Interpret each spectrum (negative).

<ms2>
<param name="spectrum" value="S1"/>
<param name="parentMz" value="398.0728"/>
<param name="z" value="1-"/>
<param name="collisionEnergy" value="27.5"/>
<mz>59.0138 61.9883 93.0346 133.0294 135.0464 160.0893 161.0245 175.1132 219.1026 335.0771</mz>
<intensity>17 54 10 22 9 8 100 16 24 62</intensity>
<assignment>"C2H3O2-" "" "C6H5O-" "C8H5O2-" "" "" "C9H5O3-" "" "C13H15O3- (loss of C3HNO8)" ""</assignment>
</ms2>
The ion is C16H16NO11-. Class: Organooxygen compounds.

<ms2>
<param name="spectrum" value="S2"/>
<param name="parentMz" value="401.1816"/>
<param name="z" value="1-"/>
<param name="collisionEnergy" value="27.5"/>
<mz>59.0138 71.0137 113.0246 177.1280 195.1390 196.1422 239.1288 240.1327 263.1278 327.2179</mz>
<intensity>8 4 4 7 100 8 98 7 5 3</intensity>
<assignment>"C2H3O2-" "" "C5H5O3-" "C12H17O-" "C12H19O2-" "" "C13H19O4- (loss of C6H10O5)" "" "" ""</assignment>
</ms2>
C19H29O9-; most likely C19H30O9 as [M-H]-. No structure assigned.

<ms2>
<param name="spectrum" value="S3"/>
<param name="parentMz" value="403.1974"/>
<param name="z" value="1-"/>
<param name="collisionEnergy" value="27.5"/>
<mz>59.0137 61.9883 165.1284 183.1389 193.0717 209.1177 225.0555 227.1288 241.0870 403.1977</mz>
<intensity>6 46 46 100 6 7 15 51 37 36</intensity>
<assignment>"C2H3O2-" "" "C11H17O-" "C11H19O2-" "C7H13O6-" "C12H17O3- (loss of C7H14O6)" "" "C12H19O4- (loss of C7H12O5)" "" "C19H31O9- precursor"</assignment>
</ms2>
The ion is C19H31O9-.

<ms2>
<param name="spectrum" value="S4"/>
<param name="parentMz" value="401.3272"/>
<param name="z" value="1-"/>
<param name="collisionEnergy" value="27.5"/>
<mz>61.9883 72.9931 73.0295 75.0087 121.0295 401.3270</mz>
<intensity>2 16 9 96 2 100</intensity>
<assignment>"" "C2HO3-" "C3H5O2-" "C2H3O3-" "" "C23H45O5- precursor"</assignment>
</ms2>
The ion is C23H45O5-.

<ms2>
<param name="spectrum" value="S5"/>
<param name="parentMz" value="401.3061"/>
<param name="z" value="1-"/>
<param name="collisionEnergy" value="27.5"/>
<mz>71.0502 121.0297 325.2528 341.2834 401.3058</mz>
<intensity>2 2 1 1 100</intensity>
<assignment>"C4H7O-" "C7H5O2-" "" "" "C26H41O3- precursor"</assignment>
</ms2>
The ion is C26H41O3-.

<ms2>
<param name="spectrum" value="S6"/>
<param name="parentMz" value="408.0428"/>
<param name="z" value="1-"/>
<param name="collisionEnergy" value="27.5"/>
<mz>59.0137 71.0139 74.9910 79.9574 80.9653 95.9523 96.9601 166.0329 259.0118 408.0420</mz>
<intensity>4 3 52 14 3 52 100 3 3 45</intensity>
<assignment>"C2H3O2-" "C3H3O2-" "C2H3OS-" "" "HO3S-" "" "HO4S- hydrogen sulfate" "C8H8NOS-" "" "C14H18NO9S2- precursor"</assignment>
</ms2>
Neutral formula C14H19NO9S2 ([M-H]-); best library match Benzyl glucosinolate, SMILES O=S(=O)(O)ON=C(Cc1ccccc1)SC1OC(CO)C(O)C(O)C1O.

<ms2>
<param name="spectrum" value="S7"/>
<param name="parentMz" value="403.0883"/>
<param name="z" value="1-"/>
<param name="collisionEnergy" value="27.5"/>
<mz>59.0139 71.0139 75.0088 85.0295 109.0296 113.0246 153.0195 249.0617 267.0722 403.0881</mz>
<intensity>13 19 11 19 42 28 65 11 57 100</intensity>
<assignment>"C2H3O2-" "C3H3O2-" "C2H3O3-" "C4H5O2-" "C6H5O2-" "C5H5O3-" "C7H5O4-" "C9H13O8- (loss of C7H6O4)" "C9H15O9- (loss of C7H4O3)" "C16H19O12- precursor"</assignment>
</ms2>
C16H19O12-; most likely C16H20O12 as [M-H]-. No structure assigned. Class: Organooxygen compounds.
Ranked candidates for C16H20O12 [M-H]-: O=C(OCC(O)COC1OC(C(=O)O)C(O)C(O)C1O)c1ccc(O)c(O)c1 (in silico) (0.10); other (0.90)

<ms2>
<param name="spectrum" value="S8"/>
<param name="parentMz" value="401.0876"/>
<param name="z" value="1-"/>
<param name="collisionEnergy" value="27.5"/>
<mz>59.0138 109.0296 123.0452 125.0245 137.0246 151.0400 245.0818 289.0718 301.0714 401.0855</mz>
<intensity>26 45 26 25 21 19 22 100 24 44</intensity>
<assignment>"C2H3O2-" "C6H5O2-" "C7H7O2-" "C6H5O3-" "C7H5O3-" "C8H7O3-" "C14H13O4- (loss of C6H4O5)" "C15H13O6- (loss of C5H4O3)" "C16H13O6- (loss of C4H4O3)" "C20H17O9- precursor"</assignment>
</ms2>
C20H17O9-; most likely C20H18O9 as [M-H]-. No structure assigned. Class: Flavonoids.

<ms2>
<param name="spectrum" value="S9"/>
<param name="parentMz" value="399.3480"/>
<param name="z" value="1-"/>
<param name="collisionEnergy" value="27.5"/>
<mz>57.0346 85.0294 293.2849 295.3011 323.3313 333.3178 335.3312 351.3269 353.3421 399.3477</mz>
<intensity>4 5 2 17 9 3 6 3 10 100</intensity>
<assignment>"C3H5O-" "C4H5O2-" "C20H37O- (loss of C4H10O3)" "C20H39O- (loss of C4H8O3)" "" "" "" "C23H43O2- (loss of CH4O2)" "C23H45O2- (loss of CH2O2)" "C24H47O4- precursor"</assignment>
</ms2>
The ion is C24H47O4-. Class: Fatty Acyls.

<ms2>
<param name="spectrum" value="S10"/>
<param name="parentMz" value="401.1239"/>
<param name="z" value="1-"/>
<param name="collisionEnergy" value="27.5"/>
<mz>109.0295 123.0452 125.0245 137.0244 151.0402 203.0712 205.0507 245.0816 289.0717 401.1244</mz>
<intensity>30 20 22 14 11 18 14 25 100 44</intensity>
<assignment>"C6H5O2-" "C7H7O2-" "C6H5O3-" "C7H5O3-" "C8H7O3-" "C12H11O3- (loss of C9H10O5)" "C11H9O4- (loss of C10H12O4)" "C14H13O4- (loss of C7H8O4)" "C15H13O6- (loss of C6H8O2)" "C21H21O8- precursor"</assignment>
</ms2>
C21H21O8-; most likely C21H22O8 as [M-H]-. No structure assigned. Class: Flavonoids.

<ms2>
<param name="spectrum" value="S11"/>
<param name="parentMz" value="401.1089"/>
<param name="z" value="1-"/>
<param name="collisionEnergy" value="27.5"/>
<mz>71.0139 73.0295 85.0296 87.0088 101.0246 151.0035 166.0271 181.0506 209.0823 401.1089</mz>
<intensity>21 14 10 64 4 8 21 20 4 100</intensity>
<assignment>"C3H3O2-" "C3H5O2-" "C4H5O2-" "C3H3O3-" "C4H5O3-" "" "C8H6O4-•" "C9H9O4-" "C11H13O4- (loss of C6H8O7)" "C17H21O11- precursor"</assignment>
</ms2>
The ion is C17H21O11-.

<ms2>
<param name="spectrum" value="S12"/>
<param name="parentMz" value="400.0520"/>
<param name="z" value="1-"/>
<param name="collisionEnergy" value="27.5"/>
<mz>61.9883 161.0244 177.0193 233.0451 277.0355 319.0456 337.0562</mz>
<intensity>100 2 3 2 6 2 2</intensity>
<assignment>"" "" "" "" "C13H9O7- (loss of C2H5NO5)" "" ""</assignment>
</ms2>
Tentative composition C15H14NO12-.

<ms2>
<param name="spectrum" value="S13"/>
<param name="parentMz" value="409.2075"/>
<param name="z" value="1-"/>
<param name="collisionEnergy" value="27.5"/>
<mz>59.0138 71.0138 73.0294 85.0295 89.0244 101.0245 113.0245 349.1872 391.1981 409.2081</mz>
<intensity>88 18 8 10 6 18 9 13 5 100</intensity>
<assignment>"C2H3O2-" "C3H3O2-" "C3H5O2-" "C4H5O2-" "C3H5O3-" "C4H5O3-" "C5H5O3-" "C16H29O8- (loss of C2H4O2)" "C18H31O9- (loss of H2O)" "C18H33O10- precursor"</assignment>
</ms2>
The ion is C18H33O10-.

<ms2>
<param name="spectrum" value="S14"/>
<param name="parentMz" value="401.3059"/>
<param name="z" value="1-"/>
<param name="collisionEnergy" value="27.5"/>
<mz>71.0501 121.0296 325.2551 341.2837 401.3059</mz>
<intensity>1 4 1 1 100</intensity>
<assignment>"C4H7O-" "C7H5O2-" "C23H33O- (loss of C3H8O2)" "" "C26H41O3- precursor"</assignment>
</ms2>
The ion is C26H41O3-.

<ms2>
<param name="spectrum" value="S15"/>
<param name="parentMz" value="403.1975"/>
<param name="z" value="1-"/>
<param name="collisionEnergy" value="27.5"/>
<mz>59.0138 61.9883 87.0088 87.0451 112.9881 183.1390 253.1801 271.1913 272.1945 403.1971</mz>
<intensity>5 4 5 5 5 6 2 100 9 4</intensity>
<assignment>"C2H3O2-" "" "C3H3O3-" "C4H7O2-" "C4HO4-" "C11H19O2-" "" "C15H27O4- (loss of C4H4O5)" "" "C19H31O9- precursor"</assignment>
</ms2>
C19H31O9-; most likely C19H32O9 as [M-H]-. No structure assigned.

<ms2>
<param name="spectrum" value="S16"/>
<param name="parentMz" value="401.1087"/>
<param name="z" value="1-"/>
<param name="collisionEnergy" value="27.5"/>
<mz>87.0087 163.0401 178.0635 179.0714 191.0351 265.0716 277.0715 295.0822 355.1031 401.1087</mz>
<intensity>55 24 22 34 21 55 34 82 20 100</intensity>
<assignment>"C3H3O3-" "C9H7O3-" "C10H10O3-•" "C10H11O3-" "C10H7O4-" "C13H13O6- (loss of C4H8O5)" "C14H13O6- (loss of C3H8O5)" "C14H15O7- (loss of C3H6O4)" "C16H19O9- (loss of CH2O2)" "C17H21O11- precursor"</assignment>
</ms2>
The ion is C17H21O11-.

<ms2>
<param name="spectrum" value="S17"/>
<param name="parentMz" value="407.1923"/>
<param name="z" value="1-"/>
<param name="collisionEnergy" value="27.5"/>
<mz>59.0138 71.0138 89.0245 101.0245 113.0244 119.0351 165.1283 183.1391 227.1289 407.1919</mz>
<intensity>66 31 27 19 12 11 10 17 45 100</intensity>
<assignment>"C2H3O2-" "C3H3O2-" "C3H5O3-" "C4H5O3-" "C5H5O3-" "C4H7O4-" "C11H17O-" "C11H19O2-" "C12H19O4- (loss of C6H12O6)" "C18H31O10- precursor"</assignment>
</ms2>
The ion is C18H31O10-. Class: Fatty Acyls.

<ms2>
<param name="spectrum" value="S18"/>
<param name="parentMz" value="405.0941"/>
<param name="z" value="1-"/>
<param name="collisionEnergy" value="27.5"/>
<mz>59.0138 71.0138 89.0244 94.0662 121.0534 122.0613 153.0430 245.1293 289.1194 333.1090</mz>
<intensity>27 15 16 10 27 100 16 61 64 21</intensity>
<assignment>"C2H3O2-" "C3H3O2-" "C3H5O3-" "C6H8N-" "C7H7NO-•" "C7H8NO-" "C7H7NO3-•" "" "C15H17N2O4- (loss of C3O5)" "C16H17N2O6- (loss of C2O3)"</assignment>
</ms2>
Ion C18H17N2O9-; neutral C18H18N2O9, RDBE 11; structure open.

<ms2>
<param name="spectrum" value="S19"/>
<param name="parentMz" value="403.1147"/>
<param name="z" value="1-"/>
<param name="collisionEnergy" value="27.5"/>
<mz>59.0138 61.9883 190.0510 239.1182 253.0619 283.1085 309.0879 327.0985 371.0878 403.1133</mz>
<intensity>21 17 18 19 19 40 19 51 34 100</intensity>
<assignment>"C2H3O2-" "" "C10H8NO3-" "" "C14H9N2O3- (loss of C5H10O5)" "C16H15N2O3- (loss of C3H4O5)" "C17H13N2O4- (loss of C2H6O4)" "C17H15N2O5- (loss of C2H4O3)" "" "C19H19N2O8- precursor"</assignment>
</ms2>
The ion is C19H19N2O8-.

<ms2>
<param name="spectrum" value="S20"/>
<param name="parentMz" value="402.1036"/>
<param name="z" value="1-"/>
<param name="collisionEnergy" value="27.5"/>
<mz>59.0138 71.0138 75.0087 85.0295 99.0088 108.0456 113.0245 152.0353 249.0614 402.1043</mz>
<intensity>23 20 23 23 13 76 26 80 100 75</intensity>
<assignment>"C2H3O2-" "C3H3O2-" "C2H3O3-" "C4H5O2-" "C4H3O3-" "C6H6NO-" "C5H5O3-" "C7H6NO3-" "C9H13O8- (loss of C7H7NO3)" "C16H20NO11- precursor"</assignment>
</ms2>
Tentative composition C16H20NO11-.

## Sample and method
Organism listed for the study: Tamarindus indica
Acquired on: Q Exactive
Study: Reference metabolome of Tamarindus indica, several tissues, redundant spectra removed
